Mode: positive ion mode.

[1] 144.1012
strong (>30%): 56.0490 [C3H6N+ (C4H8O2 lost)] 69.0693 [C5H9+ (C2H5NO2 lost)] 70.0645 [C4H8N+ (C3H6O2 lost)] 88.0386 [C3H6NO2+ (C4H8 lost)] 98.0592 [C5H8NO+ (C2H6O lost)] 98.0956 [C6H12N+ (CH2O2 lost)]
medium (5-30%): 53.0383 [C4H5+ (C3H9NO2 lost)] 55.0538 [C4H7+ (C3H7NO2 lost)] 56.9643 68.0491 [C4H6N+ (C3H8O2 lost)] 69.0329 [C4H5O+ (C3H9NO lost)] 84.0437 [C4H6NO+ (C3H8O lost)] 84.9588 86.0955 [C5H12N+ (C2H2O2 lost)] 96.0436 [C5H6NO+ (C2H8O lost)] 111.9845 115.0533 116.1059 [C6H14NO+ (CO lost)] 117.0689 126.0540 129.9949 144.1009 [C7H14NO2+ precursor]
-> The ion is C7H14NO2+. (p = 0.99). It comes off at 380 s.

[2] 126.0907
strong (>30%): 70.0645 [C4H8N+ (C3H4O lost)] 82.0644 [C5H8N+ (C2H4O lost)] 100.0749 [C5H10NO+ (C2H2 lost)]
medium (5-30%): 55.0538 [C4H7+ (C3H5NO lost)] 83.0722 110.0591 [C6H8NO+ (CH4 lost)]
weak (<5%): 53.0381 54.0334 54.0414 55.0174 55.0412 56.0490 57.0331 57.0442 58.0647 65.0380 67.0411 68.0489 71.0485 80.0487 84.0800 86.0594
-> The ion is C7H12NO+. May be an in-source fragment. (p = 0.99). It comes off at 377 s.

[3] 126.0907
strong (>30%): 70.0646 [C4H8N+ (C3H4O lost)] 98.0593 [C5H8NO+ (C2H4 lost)] 126.0905 [C7H12NO+ precursor]
medium (5-30%): 69.0329 [C4H5O+ (C3H7N lost)] 80.0488 [C5H6N+ (C2H6O lost)]
weak (<5%): 53.0382 68.0490 108.0436
-> The ion is C7H12NO+. May be an in-source fragment. (p = 1.00). It comes off at 376 s.

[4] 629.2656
strong (>30%): 110.0704 [C5H8N3+] 297.1524 325.1469 [C13H25O9+]
medium (5-30%): 83.0599 [C4H7N2+] 107.9661 111.0739 130.0643 [C9H8N+] 138.0655 [C6H8N3O+] 159.0905 [C10H11N2+] 160.0936 165.0764 [C7H9N4O+] 195.0875 216.1021 296.1499 [C18H20N2O2+•] 306.1186 [C15H18N2O5+•] 307.1219 [C10H19N4O7+] 317.1310 324.1439 [C17H18N5O2+] 436.1802 [C19H26N5O7+]
weak (<5%): 169.0746 [C11H9N2+] 217.1043 435.1753
-> C28H37N8O9+; most likely C28H36N8O9 as [M+H]+. No structure assigned. Class: Polypeptides. (p = 0.96). It comes off at 378 s.
Structure candidates for C28H36N8O9 [M+H]+, most likely first: CC(O)C(NC(=O)CNC(=O)C(CCC(=O)O)NC(=O)C(Cc1c[nH]c2ccccc12)NC(=O)C(N)Cc1cnc[nH]1)C(=O)O (in silico) (0.07) | CC(O)C(NC(=O)C(CCC(=O)O)NC(=O)C(Cc1c[nH]c2ccccc12)NC(=O)C(N)Cc1cnc[nH]1)C(=O)NCC(=O)O (in silico) (0.04) | not listed (0.89)

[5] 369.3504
strong (>30%): 81.0692 [C6H9+] 83.0848 [C6H11+] 95.0847 [C7H11+] 109.1003 [C8H13+] 135.1159 [C10H15+] 147.1158 [C11H15+] 161.1314 [C12H17+] 369.3504 [C27H45+ precursor]
medium (5-30%): 57.0694 [C4H9+] 67.0537 [C5H7+] 69.0693 [C5H9+] 71.0849 [C5H11+] 93.0691 [C7H9+] 97.1003 [C7H13+] 105.0691 [C8H9+] 107.0846 [C8H11+] 119.0847 [C9H11+] 121.1002 [C9H13+] 123.1158 [C9H15+] 133.1003 [C10H13+] 149.1314 [C11H17+] 175.1471 [C13H19+]
-> The ion is C27H45+. (p = 1.00). It comes off at 379 s.

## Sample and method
Organism or sample type: Homo sapiens
Instrument: Orbitrap Fusion Lumos
Extract: cold ethanol protein precipitation
Method: C18 HSS T3, positive mode
Material: plasma (NIST RM 8231 suite)
Group: suite 3 material A
Data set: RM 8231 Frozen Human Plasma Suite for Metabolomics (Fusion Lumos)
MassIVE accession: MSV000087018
